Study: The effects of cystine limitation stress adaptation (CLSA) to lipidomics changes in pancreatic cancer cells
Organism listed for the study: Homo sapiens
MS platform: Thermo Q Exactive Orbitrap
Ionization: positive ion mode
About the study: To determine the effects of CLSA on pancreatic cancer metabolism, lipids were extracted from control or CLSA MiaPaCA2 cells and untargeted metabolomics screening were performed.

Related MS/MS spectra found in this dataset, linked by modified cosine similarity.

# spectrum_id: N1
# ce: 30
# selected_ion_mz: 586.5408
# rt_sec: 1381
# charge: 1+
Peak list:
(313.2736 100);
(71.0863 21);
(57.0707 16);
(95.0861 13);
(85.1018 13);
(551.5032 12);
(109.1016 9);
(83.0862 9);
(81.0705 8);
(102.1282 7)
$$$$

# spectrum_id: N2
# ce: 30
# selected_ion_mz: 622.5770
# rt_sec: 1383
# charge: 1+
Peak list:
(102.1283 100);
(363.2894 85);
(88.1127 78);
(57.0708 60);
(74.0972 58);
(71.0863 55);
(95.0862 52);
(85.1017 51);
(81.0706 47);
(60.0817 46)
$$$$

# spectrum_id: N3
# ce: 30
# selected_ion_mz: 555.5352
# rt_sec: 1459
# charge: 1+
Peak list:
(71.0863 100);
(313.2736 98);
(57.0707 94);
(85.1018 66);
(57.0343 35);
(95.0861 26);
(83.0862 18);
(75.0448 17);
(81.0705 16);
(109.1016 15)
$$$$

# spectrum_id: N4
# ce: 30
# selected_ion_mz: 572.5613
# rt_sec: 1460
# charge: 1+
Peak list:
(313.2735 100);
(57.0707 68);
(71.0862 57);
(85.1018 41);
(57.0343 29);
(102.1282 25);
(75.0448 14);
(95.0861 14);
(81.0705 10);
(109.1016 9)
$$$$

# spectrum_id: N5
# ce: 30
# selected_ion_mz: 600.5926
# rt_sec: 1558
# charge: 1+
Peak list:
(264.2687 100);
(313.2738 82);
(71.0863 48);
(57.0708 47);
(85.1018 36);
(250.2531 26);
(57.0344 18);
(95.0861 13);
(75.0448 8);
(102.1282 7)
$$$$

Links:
N1 - N4: 13.9795 (+O -H2)
N4 - N3: 17.0261 (+H3N)
N5 - N4: 28.0313 (+C2H4)
N2 - N4: 50.0157 (+C4H2)

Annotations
N1: Main product ions: 313.2736 C19H37O3+, 71.0863 C5H11+. Lipid: DG 16:0_16:0 (C35H68O5, [M+NH4]+).
N4: Fragments: 313.2735 C19H37O3+, 71.0862 C5H11+, 57.0707 C4H9+. Ion formula C35H74NO4+; adduct and structure open.
N3: Ion formula C35H71O4+; adduct and structure open. Class: Glycerolipids.
N5: Ion formula C37H78NO4+; adduct and structure open. Class: Glycerolipids.
N2: Ion formula C39H76NO4+; adduct and structure open.
